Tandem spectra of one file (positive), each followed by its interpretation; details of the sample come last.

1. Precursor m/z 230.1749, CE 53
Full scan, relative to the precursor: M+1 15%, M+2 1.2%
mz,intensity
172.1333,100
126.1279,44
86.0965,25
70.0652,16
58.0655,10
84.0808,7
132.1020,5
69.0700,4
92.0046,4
C12H24NO3+; most likely C12H23NO3 as [M+H]+. No structure assigned. Likely class: Carboxylic acids and derivatives. (p = 0.92). RT 382 s.
Peak assignments: m/z 58.0655 C3H8N+; m/z 69.0700 C5H9+; m/z 70.0652 C4H8N+; m/z 84.0808 C5H10N+; m/z 86.0965 C5H12N+; m/z 126.1279 C8H16N+; m/z 132.1020 C6H14NO2+ (C6H10O lost); m/z 172.1333 C9H18NO2+ (C3H6O lost)
Ranked candidates for C12H23NO3 [M+H]+: 4-methyl-2-[(2-methyl-4-oxopentan-2-yl)amino]pentanoic acid, CC(=O)CC(C)(C)NC(CC(C)C)C(=O)O, p=8%; CCC(C)C(NC(C)(C)CC(C)=O)C(=O)O (in silico), p=5%; none of these, p=87%

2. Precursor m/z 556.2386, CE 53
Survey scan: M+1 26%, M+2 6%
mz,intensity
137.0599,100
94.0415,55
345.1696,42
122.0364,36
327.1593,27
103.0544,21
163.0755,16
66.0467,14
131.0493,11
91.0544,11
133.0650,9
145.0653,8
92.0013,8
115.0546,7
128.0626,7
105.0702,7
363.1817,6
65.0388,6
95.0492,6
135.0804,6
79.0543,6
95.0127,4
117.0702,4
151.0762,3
C26H38NO12+; most likely C26H34O12 as [M+NH4]+. No structure assigned. (p = 0.76). RT 425 s.
Peak assignments: m/z 65.0388 C5H5+; m/z 79.0543 C6H7+; m/z 91.0544 C7H7+; m/z 94.0415 C6H6O+•; m/z 95.0127 C5H3O2+; m/z 95.0492 C6H7O+; m/z 103.0544 C8H7+; m/z 105.0702 C8H9+; m/z 115.0546 C9H7+; m/z 122.0364 C7H6O2+•; m/z 131.0493 C9H7O+; m/z 133.0650 C9H9O+; m/z 135.0804 C9H11O+; m/z 137.0599 C8H9O2+; m/z 145.0653 C10H9O+; m/z 163.0755 C10H11O2+; m/z 327.1593 C20H23O4+; m/z 345.1696 C20H25O5+; m/z 363.1817 C20H27O6+

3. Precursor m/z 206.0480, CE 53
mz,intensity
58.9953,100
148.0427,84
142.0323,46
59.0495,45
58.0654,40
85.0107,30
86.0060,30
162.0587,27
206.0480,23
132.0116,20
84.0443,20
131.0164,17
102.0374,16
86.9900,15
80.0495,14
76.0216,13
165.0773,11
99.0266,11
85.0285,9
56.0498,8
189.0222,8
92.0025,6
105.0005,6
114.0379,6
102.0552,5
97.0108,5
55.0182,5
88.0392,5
C7H12NO4S+; most likely C7H11NO4S as [M+H]+. No structure assigned. Likely class: Carboxylic acids and derivatives. (p = 0.91). RT 340 s.
Peak assignments: m/z 55.0182 C3H3O+; m/z 56.0498 C3H6N+; m/z 58.0654 C3H8N+; m/z 58.9953 C2H3S+; m/z 59.0495 C3H7O+; m/z 76.0216 C2H6NS+; m/z 80.0495 C5H6N+; m/z 84.0443 C4H6NO+; m/z 85.0107 C4H5S+; m/z 85.0285 C4H5O2+; m/z 86.0060 C3H4NS+; m/z 86.9900 C3H3OS+; m/z 88.0392 C3H6NO2+; m/z 97.0108 C5H5S+; m/z 99.0266 C5H7S+; m/z 102.0374 C4H8NS+; m/z 102.0552 C4H8NO2+; m/z 105.0005 C3H5O2S+; m/z 114.0379 C5H8NS+ (C2H4O4 lost); m/z 131.0164 C5H7O2S+ (C2H5NO2 lost); m/z 132.0116 C4H6NO2S+ (C3H6O2 lost); m/z 142.0323 C6H8NOS+ (CH2O2 + H2O lost); m/z 148.0427 C5H10NO2S+ (C2H2O2 lost); m/z 162.0587 C6H12NO2S+ (CO2 lost); m/z 189.0222 C7H9O4S+ (NH3 lost); m/z 206.0480 C7H12NO4S+ precursor
Ranked candidates for C7H11NO4S [M+H]+: CC(C(=O)O)C1NC(C(=O)O)CS1 (in silico), p=12%; none of these, p=88%

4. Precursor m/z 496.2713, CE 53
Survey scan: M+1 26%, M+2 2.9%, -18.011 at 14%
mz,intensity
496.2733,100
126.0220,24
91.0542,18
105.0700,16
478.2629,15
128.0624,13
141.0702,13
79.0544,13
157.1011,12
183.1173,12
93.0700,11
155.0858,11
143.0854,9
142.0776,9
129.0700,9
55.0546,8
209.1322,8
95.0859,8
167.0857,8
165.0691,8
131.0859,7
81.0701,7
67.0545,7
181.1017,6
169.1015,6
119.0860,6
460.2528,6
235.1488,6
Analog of Taurodeoxycholic acid (CC(CCC(=O)NCCS(=O)(=O)O)C1CCC2C3CCC4CC(O)CCC4(C)C3CC(O)C12C); mass difference -4.0313, -H4. Ion C26H42NO6S+, neutral C26H41NO6S. The formula is firmer than the structure. RT 356 s.
Peak assignments: m/z 55.0546 C4H7+; m/z 67.0545 C5H7+; m/z 79.0544 C6H7+; m/z 81.0701 C6H9+; m/z 91.0542 C7H7+; m/z 93.0700 C7H9+; m/z 95.0859 C7H11+; m/z 105.0700 C8H9+; m/z 119.0860 C9H11+; m/z 126.0220 C2H8NO3S+; m/z 129.0700 C10H9+; m/z 131.0859 C10H11+; m/z 141.0702 C11H9+; m/z 143.0854 C11H11+; m/z 155.0858 C12H11+; m/z 157.1011 C12H13+; m/z 167.0857 C13H11+; m/z 169.1015 C13H13+; m/z 181.1017 C14H13+; m/z 183.1173 C14H15+; m/z 209.1322 C16H17+; m/z 460.2528 C26H38NO4S+ (2 H2O lost); m/z 478.2629 C26H40NO5S+ (H2O lost); m/z 496.2733 C26H42NO6S+ precursor

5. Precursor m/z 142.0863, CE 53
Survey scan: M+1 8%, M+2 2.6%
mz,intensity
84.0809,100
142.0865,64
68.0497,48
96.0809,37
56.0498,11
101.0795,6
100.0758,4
The ion is C7H12NO2+. (p = 1.00). RT 376 s.
Peak assignments: m/z 56.0498 C3H6N+ (C4H6O2 lost); m/z 68.0497 C4H6N+ (C3H6O2 lost); m/z 84.0809 C5H10N+ (C2H2O2 lost); m/z 96.0809 C6H10N+ (CH2O2 lost); m/z 100.0758 C5H10NO+ (C2H2O lost); m/z 142.0865 C7H12NO2+ precursor

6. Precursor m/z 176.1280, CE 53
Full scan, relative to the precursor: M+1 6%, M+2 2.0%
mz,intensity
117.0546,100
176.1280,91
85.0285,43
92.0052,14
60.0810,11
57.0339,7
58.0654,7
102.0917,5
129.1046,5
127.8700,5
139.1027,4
C8H18NO3+; most likely C8H18NO3 as [M]+. No structure assigned. (p = 0.80). RT 349 s.
Peak assignments: m/z 57.0339 C3H5O+; m/z 58.0654 C3H8N+; m/z 60.0810 C3H10N+; m/z 85.0285 C4H5O2+ (C4H13NO lost); m/z 102.0917 C5H12NO+ (C3H6O2 lost); m/z 117.0546 C5H9O3+ (C3H9N lost); m/z 176.1280 C8H18NO3+ precursor
Ranked candidates for C8H18NO3 [M]+: [(2R)-2-hydroxy-4-methoxy-4-oxobutyl]-trimethylazanium, COC(=O)CC(O)C[N+](C)(C)C, p=49%; none of these, p=51%

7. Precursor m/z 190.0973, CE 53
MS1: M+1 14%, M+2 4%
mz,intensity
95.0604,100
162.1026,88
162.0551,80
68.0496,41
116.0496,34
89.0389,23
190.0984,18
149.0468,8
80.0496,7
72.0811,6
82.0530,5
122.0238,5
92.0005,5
The ion is C10H12N3O+. (p = 0.99). RT 350 s.
Peak assignments: m/z 68.0496 C4H6N+; m/z 80.0496 C5H6N+; m/z 89.0389 C7H5+; m/z 95.0604 C5H7N2+ (C5H5NO lost); m/z 116.0496 C8H6N+ (C2H6N2O lost); m/z 162.1026 C9H12N3+ (CO lost); m/z 190.0984 C10H12N3O+ precursor
Ranked candidates for C10H11N3O [M+H]+: O=Cc1cccn1CCc1cnc[nH]1 (in silico), p=14%; O=Cc1ccn(CCc2cnc[nH]2)c1 (in silico), p=4%; none of these, p=82%

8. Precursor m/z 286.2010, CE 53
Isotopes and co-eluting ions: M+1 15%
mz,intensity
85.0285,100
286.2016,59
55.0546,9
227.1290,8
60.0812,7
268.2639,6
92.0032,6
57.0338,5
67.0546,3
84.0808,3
Lipid: CAR 8:1 (C15H27NO4, [M+H]+). Double-bond position and branching are not determined. RT 382 s.
Peak assignments: m/z 55.0546 C4H7+; m/z 57.0338 C3H5O+; m/z 60.0812 C3H10N+; m/z 85.0285 C4H5O2+; m/z 227.1290 C12H19O4+ (C3H9N lost); m/z 286.2016 C15H28NO4+ precursor

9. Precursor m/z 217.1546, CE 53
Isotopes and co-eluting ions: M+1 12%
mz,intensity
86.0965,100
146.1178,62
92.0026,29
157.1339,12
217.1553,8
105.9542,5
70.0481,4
C10H21N2O3+; most likely C10H20N2O3 as [M+H]+. No structure assigned. Likely class: Carboxylic acids and derivatives. (p = 0.97). RT 392 s.
Peak assignments: m/z 86.0965 C5H12N+; m/z 146.1178 C7H16NO2+ (C3H5NO lost); m/z 157.1339 C8H17N2O+ (C2H4O2 lost); m/z 217.1553 C10H21N2O3+ precursor

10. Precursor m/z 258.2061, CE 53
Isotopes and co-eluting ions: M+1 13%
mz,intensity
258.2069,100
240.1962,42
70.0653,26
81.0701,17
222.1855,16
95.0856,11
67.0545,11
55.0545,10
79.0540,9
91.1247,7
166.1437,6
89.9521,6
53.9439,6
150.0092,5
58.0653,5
C14H28NO3+; most likely C14H27NO3 as [M+H]+. No structure assigned. (p = 0.95). RT 346 s.
Peak assignments: m/z 55.0545 C4H7+; m/z 58.0653 C3H8N+; m/z 67.0545 C5H7+; m/z 70.0653 C4H8N+; m/z 79.0540 C6H7+; m/z 81.0701 C6H9+; m/z 95.0856 C7H11+; m/z 222.1855 C14H24NO+ (2 H2O lost); m/z 240.1962 C14H26NO2+ (H2O lost); m/z 258.2069 C14H28NO3+ precursor
Ranked candidates for C14H27NO3 [M+H]+: CC1NC(CCCCCCCC(=O)O)CCC1O, p=46%; none of these, p=54%

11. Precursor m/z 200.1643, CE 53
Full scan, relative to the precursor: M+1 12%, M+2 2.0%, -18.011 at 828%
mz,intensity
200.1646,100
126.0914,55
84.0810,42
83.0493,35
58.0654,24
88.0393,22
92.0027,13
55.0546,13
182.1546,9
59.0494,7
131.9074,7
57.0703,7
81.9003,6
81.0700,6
The ion is C11H22NO2+. (p = 0.90). RT 336 s.
Peak assignments: m/z 55.0546 C4H7+; m/z 57.0703 C4H9+; m/z 58.0654 C3H8N+; m/z 59.0494 C3H7O+; m/z 81.0700 C6H9+; m/z 83.0493 C5H7O+; m/z 84.0810 C5H10N+; m/z 88.0393 C3H6NO2+; m/z 126.0914 C7H12NO+ (C4H10O lost); m/z 182.1546 C11H20NO+ (H2O lost); m/z 200.1646 C11H22NO2+ precursor

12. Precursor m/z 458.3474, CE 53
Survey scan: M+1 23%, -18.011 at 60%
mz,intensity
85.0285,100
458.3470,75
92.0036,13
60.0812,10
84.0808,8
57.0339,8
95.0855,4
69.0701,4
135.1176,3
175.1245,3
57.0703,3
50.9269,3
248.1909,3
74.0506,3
Lipid: CAR 18:1;O2 (C25H47NO6, [M+H]+). RT 373 s.
Peak assignments: m/z 57.0339 C3H5O+; m/z 60.0812 C3H10N+; m/z 69.0701 C5H9+; m/z 84.0808 C5H10N+; m/z 85.0285 C4H5O2+; m/z 95.0855 C7H11+; m/z 458.3470 C25H48NO6+ precursor

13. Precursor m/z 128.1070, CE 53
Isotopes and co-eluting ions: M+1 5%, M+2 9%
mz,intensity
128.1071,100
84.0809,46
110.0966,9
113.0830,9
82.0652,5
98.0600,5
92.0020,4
The ion is C7H14NO+. (p = 0.99). RT 363 s.
Peak assignments: m/z 82.0652 C5H8N+ (C2H6O lost); m/z 84.0809 C5H10N+ (C2H4O lost); m/z 98.0600 C5H8NO+ (C2H6 lost); m/z 110.0966 C7H12N+ (H2O lost); m/z 128.1071 C7H14NO+ precursor

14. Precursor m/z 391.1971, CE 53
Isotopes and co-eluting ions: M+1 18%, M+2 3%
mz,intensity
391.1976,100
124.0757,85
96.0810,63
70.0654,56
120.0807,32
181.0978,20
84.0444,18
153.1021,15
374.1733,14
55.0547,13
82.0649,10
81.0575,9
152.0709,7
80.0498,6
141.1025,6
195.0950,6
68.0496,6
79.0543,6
C19H27N4O5+; most likely C19H26N4O5 as [M+H]+. No structure assigned. (p = 0.91). RT 369 s.
Peak assignments: m/z 55.0547 C4H7+; m/z 68.0496 C4H6N+; m/z 70.0654 C4H8N+; m/z 79.0543 C6H7+; m/z 80.0498 C5H6N+; m/z 82.0649 C5H8N+; m/z 84.0444 C4H6NO+; m/z 96.0810 C6H10N+; m/z 120.0807 C8H10N+; m/z 124.0757 C7H10NO+; m/z 141.1025 C7H13N2O+; m/z 152.0709 C8H10NO2+; m/z 153.1021 C8H13N2O+; m/z 181.0978 C9H13N2O2+; m/z 391.1976 C19H27N4O5+ precursor

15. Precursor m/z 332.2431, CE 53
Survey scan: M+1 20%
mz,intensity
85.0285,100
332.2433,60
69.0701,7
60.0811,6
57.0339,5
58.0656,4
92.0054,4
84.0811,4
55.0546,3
CAR 10:0;O, C17H33NO5, [M+H]+; acylcarnitine by its class-specific fragments. Only the carbons, unsaturation and extra oxygens of the chain are known. RT 425 s.
Peak assignments: m/z 57.0339 C3H5O+; m/z 60.0811 C3H10N+; m/z 69.0701 C5H9+; m/z 85.0285 C4H5O2+; m/z 332.2433 C17H34NO5+ precursor

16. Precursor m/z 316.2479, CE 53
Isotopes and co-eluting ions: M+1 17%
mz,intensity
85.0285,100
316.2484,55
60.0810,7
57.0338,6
The ion is C17H34NO4+. Likely class: Fatty Acyls. (p = 1.00). RT 339 s.
Peak assignments: m/z 57.0338 C3H5O+; m/z 60.0810 C3H10N+; m/z 85.0285 C4H5O2+; m/z 316.2484 C17H34NO4+ precursor

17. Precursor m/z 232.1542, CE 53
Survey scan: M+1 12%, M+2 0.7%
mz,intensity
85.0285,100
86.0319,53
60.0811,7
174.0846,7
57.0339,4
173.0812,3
Lipid CAR 4:0 (C11H21NO4, [M+H]+), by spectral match. The spectrum gives chain length, not branching or attachment site. RT 421 s.
Peak assignments: m/z 57.0339 C3H5O+; m/z 60.0811 C3H10N+; m/z 85.0285 C4H5O2+

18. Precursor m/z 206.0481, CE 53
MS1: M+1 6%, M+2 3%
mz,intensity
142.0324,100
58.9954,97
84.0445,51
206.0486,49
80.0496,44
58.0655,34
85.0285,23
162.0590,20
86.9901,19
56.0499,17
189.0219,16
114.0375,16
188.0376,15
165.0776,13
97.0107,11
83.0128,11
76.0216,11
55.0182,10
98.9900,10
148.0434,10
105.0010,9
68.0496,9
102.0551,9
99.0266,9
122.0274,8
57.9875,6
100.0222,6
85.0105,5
C7H12NO4S+; most likely C7H11NO4S as [M+H]+. No structure assigned. Likely class: Carboxylic acids and derivatives. (p = 0.88). RT 362 s.
Peak assignments: m/z 55.0182 C3H3O+; m/z 56.0499 C3H6N+; m/z 58.0655 C3H8N+; m/z 58.9954 C2H3S+; m/z 68.0496 C4H6N+; m/z 76.0216 C2H6NS+; m/z 80.0496 C5H6N+; m/z 83.0128 C4H3O2+; m/z 84.0445 C4H6NO+; m/z 85.0105 C4H5S+; m/z 85.0285 C4H5O2+; m/z 86.9901 C3H3OS+; m/z 97.0107 C5H5S+; m/z 98.9900 C4H3OS+; m/z 99.0266 C5H7S+; m/z 100.0222 C4H6NS+; m/z 102.0551 C4H8NO2+; m/z 105.0010 C3H5O2S+; m/z 114.0375 C5H8NS+ (C2H4O4 lost); m/z 122.0274 C3H8NO2S+ (C4H4O2 lost); m/z 142.0324 C6H8NOS+ (CH2O2 + H2O lost); m/z 148.0434 C5H10NO2S+ (C2H2O2 lost); m/z 162.0590 C6H12NO2S+ (CO2 lost); m/z 188.0376 C7H10NO3S+ (H2O lost); m/z 189.0219 C7H9O4S+ (NH3 lost); m/z 206.0486 C7H12NO4S+ precursor
Ranked candidates for C7H11NO4S [M+H]+: 4-[[(1R)-1-carboxy-2-sulfanylethyl]amino]but-2-enoic acid, O=C(O)C=CCNC(CS)C(=O)O, p=17%; O=C(O)CCC1NC(C(=O)O)CS1 (in silico), p=13%; 4-[(2R)-2-amino-2-carboxyethyl]sulfanylbut-2-enoic acid, NC(CSCC=CC(=O)O)C(=O)O, p=4%; none of these, p=66%

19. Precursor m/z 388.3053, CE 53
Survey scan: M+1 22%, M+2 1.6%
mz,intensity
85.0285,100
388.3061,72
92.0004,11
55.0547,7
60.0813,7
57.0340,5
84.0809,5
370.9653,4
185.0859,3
acylcarnitine; CAR 14:0;O; C21H41NO5; [M+H]+. RT 415 s.
Peak assignments: m/z 55.0547 C4H7+; m/z 57.0340 C3H5O+; m/z 60.0813 C3H10N+; m/z 84.0809 C5H10N+; m/z 85.0285 C4H5O2+; m/z 388.3061 C21H42NO5+ precursor

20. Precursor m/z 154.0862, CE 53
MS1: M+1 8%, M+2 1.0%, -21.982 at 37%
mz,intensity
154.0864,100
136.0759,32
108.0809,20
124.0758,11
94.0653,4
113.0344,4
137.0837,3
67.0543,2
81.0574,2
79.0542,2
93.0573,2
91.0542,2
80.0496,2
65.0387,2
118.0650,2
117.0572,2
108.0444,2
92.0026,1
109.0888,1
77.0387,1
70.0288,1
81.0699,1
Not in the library, but it fragments like 4-Aminophenylacetic acid (Nc1ccc(CC(=O)O)cc1) offset by +2.0157 = +H2. Ion C8H12NO2+, neutral C8H11NO2. The link is tentative. RT 418 s.
Peak assignments: m/z 65.0387 C5H5+ (C3H7NO2 lost); m/z 67.0543 C5H7+ (C3H5NO2 lost); m/z 77.0387 C6H5+ (C2H7NO2 lost); m/z 79.0542 C6H7+ (C2H5NO2 lost); m/z 80.0496 C5H6N+ (C3H6O2 lost); m/z 81.0699 C6H9+ (C2H3NO2 lost); m/z 94.0653 C6H8N+ (C2H4O2 lost); m/z 108.0444 C6H6NO+ (C2H6O lost); m/z 108.0809 C7H10N+ (CH2O2 lost); m/z 124.0758 C7H10NO+ (CH2O lost); m/z 136.0759 C8H10NO+ (H2O lost); m/z 154.0864 C8H12NO2+ precursor

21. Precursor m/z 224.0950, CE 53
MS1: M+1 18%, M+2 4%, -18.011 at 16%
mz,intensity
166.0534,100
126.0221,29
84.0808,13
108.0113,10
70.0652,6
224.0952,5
The ion is best explained as C8H18NO4S+. RT 385 s.
Peak assignments: m/z 70.0652 C4H8N+; m/z 84.0808 C5H10N+; m/z 108.0113 C2H6NO2S+; m/z 126.0221 C2H8NO3S+ (C6H10O lost); m/z 166.0534 C5H12NO3S+ (C3H6O lost); m/z 224.0952 C8H18NO4S+ precursor

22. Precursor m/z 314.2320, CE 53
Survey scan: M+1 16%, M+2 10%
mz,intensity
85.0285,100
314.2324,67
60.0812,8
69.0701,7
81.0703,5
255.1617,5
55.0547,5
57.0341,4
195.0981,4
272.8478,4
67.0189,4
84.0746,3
The ion is C17H32NO4+. (p = 1.00). RT 366 s.
Peak assignments: m/z 55.0547 C4H7+; m/z 57.0341 C3H5O+; m/z 60.0812 C3H10N+; m/z 69.0701 C5H9+; m/z 81.0703 C6H9+; m/z 85.0285 C4H5O2+; m/z 314.2324 C17H32NO4+ precursor

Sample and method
Source: Mus musculus
Mass spectrometer: Thermo Q Exactive Orbitrap
Treatment: vehicle (saline)
Material: duodenum intestinal content
Time: 4 h after injection
This injection: chromatography: HILIC; Merck SeQuant ZIC-HILIC (150 x 2.1 mm, 5 µm); sample source: Intestinal content; treatment group: Vehicle
Title: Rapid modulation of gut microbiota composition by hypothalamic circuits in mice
